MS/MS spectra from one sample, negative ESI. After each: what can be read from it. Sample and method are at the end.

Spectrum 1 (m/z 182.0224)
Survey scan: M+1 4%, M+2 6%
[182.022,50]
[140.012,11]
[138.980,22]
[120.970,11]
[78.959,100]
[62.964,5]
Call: C4H9NO5P-; most likely C4H10NO5P as [M-H]-. No structure assigned. Eluted at 7.1 min. CE 77.
Assigned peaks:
  78.959 O3P-
  120.970 C2H2O4P- (loss of C2H7NO)
  138.980 C2H4O5P- (loss of C2H5N)
  140.012 C2H7NO4P- (loss of C2H2O)
  182.022 precursor
Structure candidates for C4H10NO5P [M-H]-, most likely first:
  0.43 2-aminoethyl 2-oxoethyl hydrogen phosphate, NCCOP(=O)(O)OCC=O
  0.09 CC(=O)OP(=O)(O)OCCN (in silico)
  0.48 not listed

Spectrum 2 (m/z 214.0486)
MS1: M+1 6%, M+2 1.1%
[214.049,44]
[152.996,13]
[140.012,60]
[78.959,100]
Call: Composition C5H13NO6P-; not identified further. Class: Glycerophospholipids. Eluted at 7.1 min. CE 77.
Assigned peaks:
  78.959 O3P-
  140.012 C2H7NO4P- (loss of C3H6O2)
  152.996 C3H6O5P- (loss of C2H7NO)
  214.049 precursor

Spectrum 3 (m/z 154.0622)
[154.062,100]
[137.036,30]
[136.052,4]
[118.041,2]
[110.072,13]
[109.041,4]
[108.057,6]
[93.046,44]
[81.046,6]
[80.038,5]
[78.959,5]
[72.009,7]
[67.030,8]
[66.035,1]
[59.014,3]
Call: Neutral formula C6H9N3O2 ([M-H]-); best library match histidine, SMILES NC(Cc1cnc[nH]1)C(=O)O. (Carboxylic acids and derivatives). Eluted at 7.1 min. CE 77.
Assigned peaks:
  66.035 C4H4N- (loss of C2H4N2O2)
  67.030 C3H3N2- (loss of C3H5NO2)
  72.009 C2H2NO2- (loss of C4H6N2)
  80.038 C4H4N2-•
  81.046 C4H5N2- (piece *Cc1cnc[nH]1)
  93.046 C5H5N2- (loss of CH3NO2)
  108.057 C5H6N3- (loss of CH2O2)
  109.041 C5H5N2O- (loss of CH3NO)
  110.072 C5H8N3- (loss of CO2)
  118.041 C6H4N3- (loss of 2 H2O)
  136.052 C6H6N3O- (loss of H2O)
  137.036 C6H5N2O2- (loss of NH3)
  154.062 precursor

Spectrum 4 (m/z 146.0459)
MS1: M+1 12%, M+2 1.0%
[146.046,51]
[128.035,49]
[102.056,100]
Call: Composition C5H8NO4-; not identified further. Class: Carboxylic acids and derivatives. Possibly formed in the source. Eluted at 7.1 min. CE 77.
Assigned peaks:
  102.056 C4H8NO2- (loss of CO2)
  128.035 C5H6NO3- (loss of H2O)
  146.046 precursor

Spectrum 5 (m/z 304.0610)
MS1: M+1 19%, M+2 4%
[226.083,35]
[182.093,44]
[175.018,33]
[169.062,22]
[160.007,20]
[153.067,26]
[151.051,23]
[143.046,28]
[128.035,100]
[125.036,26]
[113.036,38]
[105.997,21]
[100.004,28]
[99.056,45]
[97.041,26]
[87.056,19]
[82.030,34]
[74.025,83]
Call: C10H14N3O6S-; most likely C10H15N3O6S as [M-H]-. No structure assigned. Class: Carboxylic acids and derivatives. Eluted at 7.2 min. CE 77.
Assigned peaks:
  74.025 C2H4NO2-
  82.030 C4H4NO-
  87.056 C3H7N2O-
  97.041 C4H5N2O-
  99.056 C4H7N2O-
  100.004 C3H2NO3-
  105.997 C2H4NO2S-
  113.036 C4H5N2O2-
  125.036 C5H5N2O2-
  128.035 C5H6NO3-
  143.046 C5H7N2O3-
  151.051 C7H7N2O2-
  153.067 C7H9N2O2-
  160.007 C5H6NO3S-
  169.062 C7H9N2O3-
  175.018 C5H7N2O3S-
  182.093 C8H12N3O2-
  226.083 C9H12N3O4- (loss of CH2O2S)

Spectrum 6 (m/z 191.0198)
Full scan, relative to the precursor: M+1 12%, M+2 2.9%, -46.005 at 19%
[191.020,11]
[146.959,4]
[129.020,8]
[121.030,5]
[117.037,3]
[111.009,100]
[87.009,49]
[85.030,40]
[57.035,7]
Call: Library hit: Citric acid; C6H8O7; [M-H]-; C(O)(CC(=O)O)(CC(=O)O)C(=O)O. Belongs to Organic acids and derivatives / Carboxylic acids and derivatives. Eluted at 7.2 min. CE 77.
Assigned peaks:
  57.035 C3H5O-
  85.030 C4H5O2-
  87.009 C3H3O3-
  111.009 C5H3O3- (loss of CH4O4)
  129.020 C5H5O4- (loss of CH2O3)
  191.020 precursor

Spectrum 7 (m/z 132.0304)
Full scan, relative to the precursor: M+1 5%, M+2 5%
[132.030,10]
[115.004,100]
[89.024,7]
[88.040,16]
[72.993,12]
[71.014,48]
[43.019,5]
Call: Composition C4H6NO4-; not identified further. Class: Carboxylic acids and derivatives. Eluted at 7.2 min. CE 77.
Assigned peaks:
  43.019 C2H3O- (loss of C2H3NO3)
  71.014 C3H3O2- (loss of CH3NO2)
  72.993 C2HO3- (loss of C2H5NO)
  88.040 C3H6NO2- (loss of CO2)
  89.024 C3H5O3- (loss of HNCO)
  115.004 C4H3O4- (loss of NH3)
  132.030 precursor

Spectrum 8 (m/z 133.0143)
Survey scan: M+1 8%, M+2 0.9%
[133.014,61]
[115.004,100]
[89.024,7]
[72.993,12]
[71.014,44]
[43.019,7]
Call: Putatively Malic acid (C4H6O5, [M-H]-): O=C(O)CC(O)C(=O)O. (Hydroxy acids and derivatives). Eluted at 7.3 min. CE 77.
Assigned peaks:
  43.019 C2H3O- (loss of C2H2O4)
  71.014 C3H3O2- (loss of CH2O3)
  72.993 C2HO3- (loss of C2H4O2)
  89.024 C3H5O3- (loss of CO2)
  115.004 C4H3O4- (loss of H2O)
  133.014 precursor

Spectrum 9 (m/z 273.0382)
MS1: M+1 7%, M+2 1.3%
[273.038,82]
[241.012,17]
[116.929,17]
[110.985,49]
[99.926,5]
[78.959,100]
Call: C7H14O9P-; most likely C7H15O9P as [M-H]-. No structure assigned. Eluted at 7.3 min. CE 77.
Assigned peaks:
  78.959 O3P-
  110.985 CH4O4P-
  241.012 C6H10O8P- (loss of CH4O)
  273.038 precursor
Structure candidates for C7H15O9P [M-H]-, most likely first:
  0.48 COP(=O)(O)OC1C(O)C(O)C(O)C(O)C1O
  0.09 COP(=O)(O)OC1OC(CO)C(O)C(O)C1O
  0.04 COC1C(O)C(O)C(O)C(O)C1OP(=O)(O)O
  0.39 not listed

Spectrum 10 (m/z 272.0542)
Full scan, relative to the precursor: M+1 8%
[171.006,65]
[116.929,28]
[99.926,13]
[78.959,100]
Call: C7H15NO8P-; most likely C7H16NO8P as [M-H]-. No structure assigned. Eluted at 7.4 min. CE 77.
Assigned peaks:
  78.959 O3P-
  171.006 C3H8O6P-

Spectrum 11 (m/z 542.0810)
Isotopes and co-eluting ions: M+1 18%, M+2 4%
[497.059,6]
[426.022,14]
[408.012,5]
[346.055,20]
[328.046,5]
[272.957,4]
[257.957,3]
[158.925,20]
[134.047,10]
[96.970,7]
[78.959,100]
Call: C14H22N7O12P2-; most likely C14H23N7O12P2 as [M-H]-. No structure assigned. Class: Purine nucleotides. Eluted at 7.4 min. CE 77.
Assigned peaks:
  78.959 O3P-
  96.970 H2O4P-
  134.047 C5H4N5-
  328.046 C10H11N5O6P-
  408.012 C10H12N5O9P2-
  497.059 C13H19N6O11P2- (loss of CH3NO)

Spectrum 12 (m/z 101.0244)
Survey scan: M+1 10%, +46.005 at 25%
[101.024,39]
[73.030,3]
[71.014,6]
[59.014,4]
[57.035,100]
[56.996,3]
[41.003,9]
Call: Composition C4H5O3-; not identified further. Eluted at 7.5 min. CE 77.
Assigned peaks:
  41.003 C2HO- (loss of C2H4O2)
  57.035 C3H5O- (loss of CO2)
  71.014 C3H3O2- (loss of CH2O)
  101.024 precursor

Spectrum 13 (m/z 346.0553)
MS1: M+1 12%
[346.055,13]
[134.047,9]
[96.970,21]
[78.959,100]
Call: Putatively adenosine 5'-monophosphate (C10H14N5O7P, [M-H]-): C1(O)C(COP(=O)(O)O)OC(n2cnc3c(N)ncnc32)C1O Ambiguous: 3'-AMP (Nc1ncnc2c1ncn2C1OC(CO)C(OP(=O)(O)O)C1O) fits too. Class: Nucleosides, nucleotides, and analogues / Purine nucleotides. Eluted at 7.6 min. CE 77.
Assigned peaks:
  78.959 O3P-
  96.970 H2O4P-
  134.047 C5H4N5-
  346.055 precursor

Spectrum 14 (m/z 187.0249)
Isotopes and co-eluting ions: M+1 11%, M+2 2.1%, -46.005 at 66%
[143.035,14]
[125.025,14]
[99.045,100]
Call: Composition C7H7O6-; not identified further. Eluted at 7.7 min. CE 77.
Assigned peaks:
  99.045 C5H7O2- (loss of C2O4)
  125.025 C6H5O3- (loss of CH2O3)
  143.035 C6H7O4- (loss of CO2)

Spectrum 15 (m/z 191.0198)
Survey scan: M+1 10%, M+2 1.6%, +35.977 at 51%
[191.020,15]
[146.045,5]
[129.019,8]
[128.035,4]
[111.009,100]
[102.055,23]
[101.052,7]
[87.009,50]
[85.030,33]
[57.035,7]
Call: [M-H]- of Citric acid (C6H8O7); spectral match. O=C(O)CC(O)(CC(=O)O)C(=O)O Regioisomers cannot be ruled out by MS2. Class: Organic acids and derivatives > Carboxylic acids and derivatives. Eluted at 7.7 min. CE 77.
Assigned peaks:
  57.035 C3H5O-
  85.030 C4H5O2-
  87.009 C3H3O3-
  111.009 C5H3O3- (loss of CH4O4)
  129.019 C5H5O4- (loss of CH2O3)
  191.020 precursor

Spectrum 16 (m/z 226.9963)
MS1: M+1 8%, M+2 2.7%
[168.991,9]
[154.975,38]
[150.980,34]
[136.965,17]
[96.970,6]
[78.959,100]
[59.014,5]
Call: C5H8O8P-; most likely C5H9O8P as [M-H]-. No structure assigned. Eluted at 7.7 min. CE 77.
Assigned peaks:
  59.014 C2H3O2-
  78.959 O3P-
  96.970 H2O4P-
  136.965 C2H2O5P- (loss of C3H6O3)
  150.980 C3H4O5P- (loss of C2H4O3)
  154.975 C2H4O6P- (loss of C3H4O2)
  168.991 C3H6O6P- (loss of C2H2O2)

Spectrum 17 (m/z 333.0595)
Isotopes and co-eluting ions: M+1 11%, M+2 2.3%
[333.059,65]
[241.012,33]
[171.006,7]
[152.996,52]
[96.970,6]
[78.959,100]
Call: C9H18O11P-; most likely C9H19O11P as [M-H]-. No structure assigned. Class: Glycerophospholipids. Eluted at 7.7 min. CE 77.
Assigned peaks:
  78.959 O3P-
  96.970 H2O4P-
  152.996 C3H6O5P-
  171.006 C3H8O6P-
  241.012 C6H10O8P- (loss of C3H8O3)
  333.059 precursor
Structure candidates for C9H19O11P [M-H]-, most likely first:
  0.49 Glycerylphosphoinositol, O=P(O)(OCC(O)CO)OC1C(O)C(O)C(O)C(O)C1O
  0.07 O=P(O)(OCC(O)CO)OC1OC(CO)C(O)C(O)C1O
  0.03 O=P(O)(OC(CO)CO)OC1C(O)C(O)C(O)C(O)C1O (in silico)
  0.41 not listed

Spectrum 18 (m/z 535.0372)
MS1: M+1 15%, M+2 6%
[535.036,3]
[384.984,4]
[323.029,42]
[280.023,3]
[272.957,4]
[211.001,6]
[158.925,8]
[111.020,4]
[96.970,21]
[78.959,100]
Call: Putatively UDP-xylose (C14H22N2O16P2, [M-H]-): O=c1ccn(C2OC(COP(=O)(O)OP(=O)(O)OC3OCC(O)C(O)C3O)C(O)C2O)c(=O)[nH]1 No standard was run, so an isomer is possible. Class: Nucleosides, nucleotides, and analogues / Pyrimidine nucleotides. Eluted at 7.7 min. CE 77.
Assigned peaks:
  78.959 O3P-
  96.970 H2O4P-
  111.020 C4H3N2O2-
  211.001 C5H8O7P-
  272.957 C5H7O9P2-
  280.023 C8H11NO8P-
  323.029 C9H12N2O9P-
  384.984 C9H11N2O11P2-
  535.036 precursor

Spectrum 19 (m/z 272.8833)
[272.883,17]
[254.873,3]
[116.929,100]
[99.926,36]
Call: Not annotated. Eluted at 7.8 min. CE 77.

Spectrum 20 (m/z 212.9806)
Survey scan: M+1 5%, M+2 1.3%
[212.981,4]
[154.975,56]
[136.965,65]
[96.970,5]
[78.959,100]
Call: C4H6O8P-; most likely C4H7O8P as [M-H]-. No structure assigned. Class: Organic phosphoric acids and derivatives. Eluted at 7.8 min. CE 77.
Assigned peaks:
  78.959 O3P-
  96.970 H2O4P-
  136.965 C2H2O5P- (loss of C2H4O3)
  154.975 C2H4O6P- (loss of C2H2O2)
  212.981 precursor
Structure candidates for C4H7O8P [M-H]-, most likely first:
  0.49 2-[carboxymethoxy(hydroxy)phosphoryl]oxyacetic acid, O=C(O)COP(=O)(O)OCC(=O)O
  0.22 [hydroxy-(2-hydroxyacetyl)oxyphosphoryl] 2-hydroxyacetate, O=C(CO)OP(=O)(O)OC(=O)CO
  0.29 not listed

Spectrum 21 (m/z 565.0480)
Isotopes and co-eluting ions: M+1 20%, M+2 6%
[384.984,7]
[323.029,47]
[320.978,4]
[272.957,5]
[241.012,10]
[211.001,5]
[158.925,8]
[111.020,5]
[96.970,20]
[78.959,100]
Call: [M-H]-, C15H24N2O17P2, O=c1ccn(C2OC(COP(=O)(O)OP(=O)(O)OC3OC(CO)C(O)C(O)C3O)C(O)C2O)c(=O)[nH]1, Uridine diphosphate glucose [level 2] Stereochemistry is not determined. Belongs to Pyrimidine nucleotides. Eluted at 7.8 min. CE 77.
Assigned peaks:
  78.959 O3P-
  96.970 H2O4P-
  111.020 C4H3N2O2-
  211.001 C5H8O7P-
  241.012 C6H10O8P-
  272.957 C5H7O9P2-
  320.978 C6H11O11P2-
  323.029 C9H12N2O9P-
  384.984 C9H11N2O11P2-

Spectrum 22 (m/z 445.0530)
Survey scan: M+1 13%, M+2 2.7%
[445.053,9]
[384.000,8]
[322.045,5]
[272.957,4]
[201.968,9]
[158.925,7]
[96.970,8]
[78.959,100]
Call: Neutral formula C11H20N4O11P2 ([M-H]-); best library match Cdp-ethanolamine, SMILES c1cc(N)nc(=O)n1C1OC(COP(=O)(O)OP(=O)(O)OCCN)C(O)C1O. Stereochemistry is not determined. Class: Nucleosides, nucleotides, and analogues / Pyrimidine nucleotides. Eluted at 7.9 min. CE 77.
Assigned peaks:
  78.959 O3P- metaphosphate
  96.970 H2O4P- dihydrogen phosphate
  201.968 C2H6NO6P2-
  272.957 C5H7O9P2-
  322.045 C9H13N3O8P- (piece *OP(=O)(O)OCC1OC(n2ccc(N)nc2=O)C(O)C1O)
  384.000 C9H12N3O10P2- (piece *P(=O)(O)OP(=O)(O)OCC1OC(n2ccc(N)nc2=O)C(O)C1O)
  445.053 precursor

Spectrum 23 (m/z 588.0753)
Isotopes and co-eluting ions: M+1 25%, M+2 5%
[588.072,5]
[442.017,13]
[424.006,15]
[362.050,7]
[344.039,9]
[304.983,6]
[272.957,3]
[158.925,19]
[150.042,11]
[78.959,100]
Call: Level 2: GDP-L-fucose | C16H25N5O15P2 | [M-H]- | CC1OC(OP(=O)(O)OP(=O)(O)OCC2OC(n3cnc4c(=O)nc(N)[nH]c43)C(O)C2O)C(O)C(O)C1O Stereochemistry is not determined. (Nucleosides, nucleotides, and analogues > Purine nucleotides). Eluted at 8.0 min. CE 77.
Assigned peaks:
  78.959 O3P-
  150.042 C5H4N5O-
  272.957 C5H7O9P2-
  442.017 C10H14N5O11P2-
  588.072 precursor

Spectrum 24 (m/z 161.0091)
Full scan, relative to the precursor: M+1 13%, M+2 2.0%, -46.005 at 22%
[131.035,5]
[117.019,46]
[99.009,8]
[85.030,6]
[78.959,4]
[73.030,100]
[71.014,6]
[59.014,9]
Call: Composition C5H5O6-; not identified further. Eluted at 8.1 min. CE 77.
Assigned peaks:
  59.014 C2H3O2-
  71.014 C3H3O2- (loss of C2H2O4)
  73.030 C3H5O2- (loss of C2O4)
  99.009 C4H3O3- (loss of CH2O3)
  117.019 C4H5O4- (loss of CO2)

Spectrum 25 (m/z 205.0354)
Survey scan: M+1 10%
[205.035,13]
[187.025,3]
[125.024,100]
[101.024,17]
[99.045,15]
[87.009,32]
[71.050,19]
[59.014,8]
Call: [M-H]- of 2-methylcitrate (C7H10O7); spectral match. CC(C(=O)O)C(O)(CC(=O)O)C(=O)O. (Carboxylic acids and derivatives). Eluted at 8.1 min. CE 77.
Assigned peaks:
  71.050 C4H7O-
  87.009 C3H3O3-
  99.045 C5H7O2-
  101.024 C4H5O3-
  125.024 C6H5O3- (loss of CH4O4)
  205.035 precursor

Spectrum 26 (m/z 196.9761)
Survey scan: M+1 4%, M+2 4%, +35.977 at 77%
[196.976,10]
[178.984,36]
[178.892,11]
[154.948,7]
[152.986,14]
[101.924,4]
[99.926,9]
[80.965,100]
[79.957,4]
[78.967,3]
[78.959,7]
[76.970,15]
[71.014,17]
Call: C4H5O7S-; most likely C4H6O7S as [M-H]-. No structure assigned. Eluted at 8.1 min. CE 77.
Assigned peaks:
  71.014 C3H3O2-
  76.970 CHO2S-
  80.965 HO3S-
  152.986 C3H5O5S- (loss of CO2)
  196.976 precursor
Structure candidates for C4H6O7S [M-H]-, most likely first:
  0.38 Sulfosuccinic acid, O=C(O)CC(C(=O)O)S(=O)(=O)O
  0.09 2-(sulfomethyl)propanedioic acid, O=C(O)C(CS(=O)(=O)O)C(=O)O
  0.03 2-hydroxy-3-oxo-2-sulfobutanoic acid, CC(=O)C(O)(C(=O)O)S(=O)(=O)O
  0.50 not listed

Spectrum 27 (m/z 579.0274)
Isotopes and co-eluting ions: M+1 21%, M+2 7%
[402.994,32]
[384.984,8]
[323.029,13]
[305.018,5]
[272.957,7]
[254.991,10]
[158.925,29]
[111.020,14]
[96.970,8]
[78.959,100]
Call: [M-H]- of Uridine 5'-diphosphoglucuronic acid (C15H22N2O18P2); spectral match. O=C(O)C1OC(OP(=O)(O)OP(=O)(O)OCC2OC(n3ccc(=O)[nH]c3=O)C(O)C2O)C(O)C(O)C1O Regioisomers cannot be ruled out by MS2. (Pyrimidine nucleotides). Eluted at 8.3 min. CE 77.
Assigned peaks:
  78.959 O3P-
  96.970 H2O4P-
  111.020 C4H3N2O2-
  254.991 C6H8O9P-
  272.957 C5H7O9P2-
  305.018 C9H10N2O8P-
  323.029 C9H12N2O9P-
  384.984 C9H11N2O11P2-
  402.994 C9H13N2O12P2-

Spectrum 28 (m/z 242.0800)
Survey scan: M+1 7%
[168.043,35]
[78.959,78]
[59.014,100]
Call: Composition C7H17NO6P-; not identified further. Eluted at 8.4 min. CE 77.
Assigned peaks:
  59.014 C2H3O2-
  78.959 O3P-
  168.043 C4H11NO4P- (loss of C3H6O2)

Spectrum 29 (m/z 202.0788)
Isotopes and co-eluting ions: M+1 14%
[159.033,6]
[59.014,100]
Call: Unknown. Eluted at 9.3 min. CE 77.

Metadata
Source: Mus musculus
Mass spectrometer: Thermo orbitrap exploris 240
Study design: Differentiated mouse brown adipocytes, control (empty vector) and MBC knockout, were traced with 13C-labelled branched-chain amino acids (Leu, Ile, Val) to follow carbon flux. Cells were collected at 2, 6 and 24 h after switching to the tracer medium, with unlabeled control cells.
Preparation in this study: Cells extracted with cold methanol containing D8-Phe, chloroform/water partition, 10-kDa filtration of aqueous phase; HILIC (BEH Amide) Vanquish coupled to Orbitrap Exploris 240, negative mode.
Sample: genotype: MBC knockout; treatment: 13C-labelled BCAA (Leu, Ile, Val) tracer; material: differentiated brown adipocytes; time: 24 h
Data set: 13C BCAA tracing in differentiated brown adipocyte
